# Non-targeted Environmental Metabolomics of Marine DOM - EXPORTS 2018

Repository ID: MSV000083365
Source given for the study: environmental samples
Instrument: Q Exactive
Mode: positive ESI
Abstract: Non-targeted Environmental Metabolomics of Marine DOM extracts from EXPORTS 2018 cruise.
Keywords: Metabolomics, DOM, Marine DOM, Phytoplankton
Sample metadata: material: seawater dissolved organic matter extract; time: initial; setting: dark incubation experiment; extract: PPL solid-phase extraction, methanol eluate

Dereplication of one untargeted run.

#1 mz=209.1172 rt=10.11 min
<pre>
209.1173/100% C12H17O3+ (precursor)
193.0863/4% C11H13O3+
191.1068/26% C12H15O2+
181.1224/26% C11H17O2+
163.1119/13% C11H15O+
153.0547/28% C8H9O3+
149.0961/5% C10H13O+
145.1015/5% C11H13+
135.0440/5% C8H7O2+
125.0599/18% C7H9O2+
121.1014/5% C9H13+
111.0441/26% C6H7O2+
109.0286/8% C6H5O2+
107.0855/5% C8H11+
107.0493/6% C7H7O+
97.0649/6% C6H9O+
93.0698/5% C7H9+
83.0494/14% C5H7O+
</pre>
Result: The ion is C12H17O3+.

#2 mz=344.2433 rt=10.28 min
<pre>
309.2061/74% C18H29O4+
281.2112/100% C17H29O3+
277.1800/12% C17H25O3+
253.1435/68%
249.1850/19% C16H25O2+
239.1279/12%
225.1486/10% C13H21O3+
221.1174/54%
197.0807/12%
193.1223/52%
179.1066/14% C11H15O2+
175.1117/14% C12H15O+
165.0547/20% C9H9O3+
153.0546/9% C8H9O3+
137.0596/7% C8H9O2+
133.1012/9% C10H13+
115.0390/62% C5H7O3+
83.0856/8% C6H11+
</pre>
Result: Likely formula C18H30O5 ([M+NH4]+, ion C18H34NO5+).

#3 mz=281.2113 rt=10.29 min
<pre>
281.2116/36% C17H29O3+ (precursor)
263.1432/30%
225.1486/6% C13H21O3+
221.1901/5% C15H25O+
211.1327/7% C12H19O3+
193.1223/29% C12H17O2+
179.1067/20% C11H15O2+
175.0755/36%
161.0962/7%
151.1119/16% C10H15O+
147.1169/7% C11H15+
137.0961/9% C9H13O+
133.1012/18% C10H13+
119.0856/12% C9H11+
115.0391/100% C5H7O3+
109.1013/4% C8H13+
87.0442/11% C4H7O2+
83.0858/6% C6H11+
</pre>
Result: The ion is C17H29O3+.

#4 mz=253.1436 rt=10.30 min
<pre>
253.1399/22%
221.1175/100% C13H17O3+
203.1068/11% C13H15O2+
195.1002/13%
193.1224/46% C12H17O2+
177.1276/20% C12H17O+
175.1120/18% C12H15O+
165.0547/47% C9H9O3+
153.0547/53% C8H9O3+
147.1169/15% C11H15+
137.0593/29% C8H9O2+
133.1012/37% C10H13+
123.0805/16% C8H11O+
123.0417/19%
119.0856/10% C9H11+
115.0390/13% C5H7O3+
95.0856/10% C7H11+
85.0286/18% C4H5O2+
</pre>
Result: The ion is C14H21O4+.

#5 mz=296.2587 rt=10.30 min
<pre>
296.2588/27% C18H34NO2+ (precursor)
279.2320/100% C18H31O2+
261.2215/31% C18H29O+
243.2108/18% C18H27+
233.2263/18% C17H29+
183.1381/14% C11H19O2+
153.1275/64% C10H17O+
141.1273/29% C9H17O+
135.1169/42% C10H15+
123.1169/18% C9H15+
121.1012/38% C9H13+
109.1013/32% C8H13+
107.0856/34% C8H11+
95.0856/50% C7H11+
93.0700/36% C7H9+
83.0857/31% C6H11+
81.0701/54% C6H9+
79.0544/15% C6H7+
</pre>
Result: The ion is C18H34NO2+.

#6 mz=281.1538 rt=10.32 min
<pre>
281.1564/41% C19H21O2+ (precursor)
263.1433/91% C19H19O+
235.1132/5%
223.0942/8%
207.1371/4%
193.0859/4%
175.0755/100% C11H11O2+
119.0855/4% C9H11+
115.0390/6%
109.1012/5% C8H13+
</pre>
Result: The ion is C19H21O2+.

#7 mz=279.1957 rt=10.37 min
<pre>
279.1949/14% C17H27O3+ (precursor)
247.1696/100% C16H23O2+
221.1148/8%
219.1748/7% C15H23O+
205.1224/8% C13H17O2+
201.1639/21% C15H21+
191.1068/16% C12H15O2+
159.1170/19% C12H15+
145.1013/19% C11H13+
</pre>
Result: The ion is C17H27O3+.

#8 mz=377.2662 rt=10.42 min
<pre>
377.2681/100% C21H38NaO4+ (precursor)
359.2562/30% C21H36NaO3+
319.2254/4% C18H32NaO3+
319.1895/4%
319.1538/2%
315.2667/5% C20H36NaO+
289.2504/28% C18H34NaO+
193.0846/2% C9H14NaO3+
165.0896/2% C8H14NaO2+
137.0570/3% C6H10NaO2+
123.0806/6% C8H11O+
123.0415/3% C5H8NaO2+
121.1011/2% C9H13+
109.1013/3% C8H13+
107.0855/2% C8H11+
95.0855/3% C7H11+
93.0700/2% C7H9+
83.0856/2% C6H11+
</pre>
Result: Likely formula C21H38O4 ([M+Na]+, ion C21H38NaO4+).
Structure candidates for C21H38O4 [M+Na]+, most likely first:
  Rioprostil, CCCCC(C)(O)CC=CC1C(O)CC(=O)C1CCCCCCCO 12%
  CCCCC(CC)CC(C)=CC1(CC)CC(CC)C(CC(=O)O)OO1 6%
  not listed 82%

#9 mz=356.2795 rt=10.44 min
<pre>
227.1279/100% C12H19O4+
165.0910/50% C10H13O2+
139.0753/7% C8H11O2+
133.0859/17%
121.0648/61% C8H9O+
93.0699/7% C7H9+
89.0598/26%
</pre>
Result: The ion is C20H38NO4+. Likely class: Benzene and substituted derivatives.

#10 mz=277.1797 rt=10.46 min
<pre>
277.1798/100% C17H25O3+ (precursor)
235.1695/93% C15H23O2+
179.1068/12% C11H15O2+
</pre>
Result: The ion is C17H25O3+.

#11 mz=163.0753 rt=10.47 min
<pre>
163.0754/27% C10H11O2+ (precursor)
149.1199/4%
141.0861/13%
135.0864/4%
121.0886/6%
105.0336/100% C7H5O+
</pre>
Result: Likely formula C10H10O2 ([M+H]+, ion C10H11O2+).
Structure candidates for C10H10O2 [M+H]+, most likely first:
  Allyl benzoate, C=CCOC(=O)c1ccccc1 39%
  Benzoylacetone, CC(=O)CC(=O)c1ccccc1 18%
  1-(7-methoxycyclohepta-1,3,4,6-tetraen-1-yl)ethanone, COC1=CC=C=CC=C1C(C)=O 13%
  not listed 30%

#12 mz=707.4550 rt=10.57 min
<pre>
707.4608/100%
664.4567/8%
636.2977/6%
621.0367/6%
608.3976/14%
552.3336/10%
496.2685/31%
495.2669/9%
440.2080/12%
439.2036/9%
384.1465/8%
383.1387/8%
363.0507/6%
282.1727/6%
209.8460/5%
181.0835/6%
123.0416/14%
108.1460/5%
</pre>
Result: Unknown.

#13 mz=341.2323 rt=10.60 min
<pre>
309.2062/54% C18H29O4+
281.2112/100% C17H29O3+
277.1800/12% C17H25O3+
253.1436/73% C14H21O4+
249.1850/29% C16H25O2+
239.1278/24% C13H19O4+
225.1487/18% C13H21O3+
221.1174/58%
197.0808/26% C10H13O4+
193.1223/82% C12H17O2+
183.0651/22% C9H11O4+
179.1067/28% C11H15O2+
175.1118/11% C12H15O+
165.0547/33% C9H9O3+
137.0596/38% C8H9O2+
133.1012/15% C10H13+
123.0435/15% C7H7O2+
115.0390/62% C5H7O3+
</pre>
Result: Likely formula C19H32O5 ([M+H]+, ion C19H33O5+).

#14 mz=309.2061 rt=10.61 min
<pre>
281.2112/60% C17H29O3+
253.1452/33%
251.1250/80%
249.1848/30% C16H25O2+
221.1169/73% C13H17O3+
197.0805/24% C10H13O4+
193.1223/100% C12H17O2+
179.1069/25% C11H15O2+
179.0679/40%
165.0546/40% C9H9O3+
137.0595/76% C8H9O2+
133.1012/38% C10H13+
123.0805/26% C8H11O+
123.0420/38%
121.1011/22% C9H13+
115.0391/87% C5H7O3+
109.1014/40% C8H13+
95.0856/23% C7H11+
</pre>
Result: The ion is C18H29O4+.

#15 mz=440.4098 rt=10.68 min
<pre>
440.4101/100% C27H54NO3+ (precursor)
372.1655/4%
358.1498/3%
340.3214/72% C21H42NO2+
300.2902/13% C18H38NO2+
283.2633/55% C18H35O2+
123.1170/7% C9H15+
123.0415/3%
109.1012/3% C8H13+
102.0914/20% C5H12NO+
97.0649/3% C6H9O+
95.0857/4% C7H11+
85.0649/6% C5H9O+
81.0703/4% C6H9+
</pre>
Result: Likely formula C27H53NO3 ([M+H]+, ion C27H54NO3+).
Structure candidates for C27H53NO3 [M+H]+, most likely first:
  CCCCCCCCCCCCCCCC(=O)OCCN1C(C)(C)CC(O)CC1(C)C (in silico) 20%
  not listed 80%

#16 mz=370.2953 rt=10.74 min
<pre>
329.2070/10%
227.1281/100% C12H19O4+
209.1173/4%
165.0912/54% C10H13O2+
147.0804/5% C10H11O+
139.0754/9% C8H11O2+
133.0861/17%
123.0805/4% C8H11O+
123.0417/5%
121.0649/70% C8H9O+
109.1012/5% C8H13+
93.0699/11% C7H9+
89.0598/32%
85.1014/28% C6H13+
</pre>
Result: Likely formula C21H36O4 ([M+NH4]+, ion C21H40NO4+). Likely class: Phenol ethers.
Structure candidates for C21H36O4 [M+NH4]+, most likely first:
  CCCCCCC(C)(C)c1ccc(OCCOCCOCCO)cc1 29%
  not listed 71%

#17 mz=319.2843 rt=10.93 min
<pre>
151.0965/28% C6H15O4+
133.0860/18%
107.0704/5% C4H11O3+
89.0598/100%
85.1013/16% C6H13+
</pre>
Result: Formula C18H38O4, ion [M+H]+. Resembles Triethylene Glycol Monododecyl Ether (CCCCCCCCCCCCOCCOCCOCCO) but not peak for peak; possibly an isomer. Branching and double-bond position are not determined by this spectrum.

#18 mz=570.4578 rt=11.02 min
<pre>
371.2279/32% C16H35O9+
283.1752/4% C12H27O7+
177.1123/21% C8H17O4+
133.0861/72% C6H13O3+
89.0599/100% C4H9O2+
87.0442/4% C4H7O2+
</pre>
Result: Likely formula C29H60O9 ([M+NH4]+, ion C29H64NO9+). Likely class: Organooxygen compounds.
Structure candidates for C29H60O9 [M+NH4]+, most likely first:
  CCCCCCCCCCCC(C)OCCOCCOCCOCCOCCOCCOCCOCCO 26%
  CCCCCCCCCCCCCOCCOCCOCCOCCOCCOCCOCCOCCO 14%
  CCCCCCCCCCC(CC)OCCOCCOCCOCCOCCOCCOCCOCCO (in silico) 4%
  CCCCCCC(CCCCCC)OCCOCCOCCOCCOCCOCCOCCOCCO (in silico) 3%
  not listed 53%

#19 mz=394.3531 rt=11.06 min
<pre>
377.3265/6% C21H45O5+
195.1229/100% C8H19O5+
177.1123/10%
151.0967/10% C6H15O4+
133.0860/49%
107.0704/9% C4H11O3+
89.0599/94%
85.1014/5% C6H13+
</pre>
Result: Likely formula C21H44O5 ([M+NH4]+, ion C21H48NO5+). Likely class: Organooxygen compounds.
Structure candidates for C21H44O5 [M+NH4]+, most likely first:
  2-[2-[2-(2-tridecoxyethoxy)ethoxy]ethoxy]ethanol, CCCCCCCCCCCCCOCCOCCOCCOCCO 13%
  2-[2-[2-(2-tridecan-7-yloxyethoxy)ethoxy]ethoxy]ethanol, CCCCCCC(CCCCCC)OCCOCCOCCOCCO 6%
  CCCCCCCCCCCC(C)OCCOCCOCCOCCO (in silico) 4%
  not listed 77%

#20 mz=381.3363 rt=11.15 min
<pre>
381.3315/27%
363.3258/74% C24H43O2+
323.1460/21%
237.1096/22%
209.0784/64%
195.0990/35%
193.0837/30%
151.1481/39% C11H19+
137.0961/24% C9H13O+
123.1168/53% C9H15+
123.0415/32%
121.1011/25% C9H13+
111.0806/20% C7H11O+
109.1012/100% C8H13+
97.1014/23% C7H13+
95.0856/44% C7H11+
83.0857/23% C6H11+
81.0700/20% C6H9+
</pre>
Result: The ion is C24H45O3+.

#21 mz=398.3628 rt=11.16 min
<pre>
381.3369/40% C24H45O3+
363.3260/100% C24H43O2+
345.3154/20% C24H41O+
163.1482/17% C12H19+
151.1483/42% C11H19+
149.1326/14% C11H17+
137.1325/20% C10H17+
137.0965/18% C9H13O+
135.1168/14% C10H15+
123.1167/41% C9H15+
121.1012/19% C9H13+
111.1168/16% C8H15+
111.0805/15% C7H11O+
109.1013/78% C8H13+
97.1012/20% C7H13+
95.0856/46% C7H11+
83.0858/19% C6H11+
81.0700/16% C6H9+
</pre>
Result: The ion is C24H48NO3+.

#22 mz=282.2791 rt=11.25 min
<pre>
282.2793/100% C18H36NO+ (precursor)
265.2529/33% C18H33O+
247.2423/38% C18H31+
149.1326/21% C11H17+
135.1168/25% C10H15+
128.1070/10% C7H14NO+
121.1013/22% C9H13+
114.0915/18% C6H12NO+
111.1169/21% C8H15+
111.0806/13% C7H11O+
109.1013/18% C8H13+
107.0856/11% C8H11+
100.0757/15% C5H10NO+
97.1013/43% C7H13+
97.0649/16% C6H9O+
95.0856/29% C7H11+
83.0857/41% C6H11+
81.0701/23% C6H9+
</pre>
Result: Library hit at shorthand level: FA 18:1 amide | C18H35NO | [M+H]+. (fatty acid amide)

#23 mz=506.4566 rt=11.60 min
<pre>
506.4588/22% C32H60NO3+ (precursor)
474.4330/6%
186.1490/100% C10H20NO2+
154.1227/57% C9H16NO+
137.0962/5% C9H13O+
123.0807/5% C8H11O+
109.1013/11% C8H13+
99.0443/4% C5H7O2+
97.0647/8% C6H9O+
95.0857/6% C7H11+
</pre>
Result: The ion is C32H60NO3+.

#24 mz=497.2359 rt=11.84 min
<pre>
497.2347/34% C23H38NaO10+ (precursor)
367.1716/14%
293.1354/15% C14H22NaO5+
253.1045/17% C11H18NaO5+
251.1255/17% C12H20NaO4+
237.1098/38% C11H18NaO4+
235.1308/13% C12H20NaO3+
209.0783/22% C9H14NaO4+
197.0790/14% C8H14NaO4+
195.1000/22% C9H16NaO3+
193.0834/24% C9H14NaO3+
181.0837/19% C8H14NaO3+
179.0680/24% C8H12NaO3+
163.0729/13% C8H12NaO2+
137.0574/34% C6H10NaO2+
123.0417/100% C5H8NaO2+
121.0628/19% C6H10NaO+
97.0648/12% C6H9O+
</pre>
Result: Likely formula C23H38O10 ([M+Na]+, ion C23H38NaO10+).
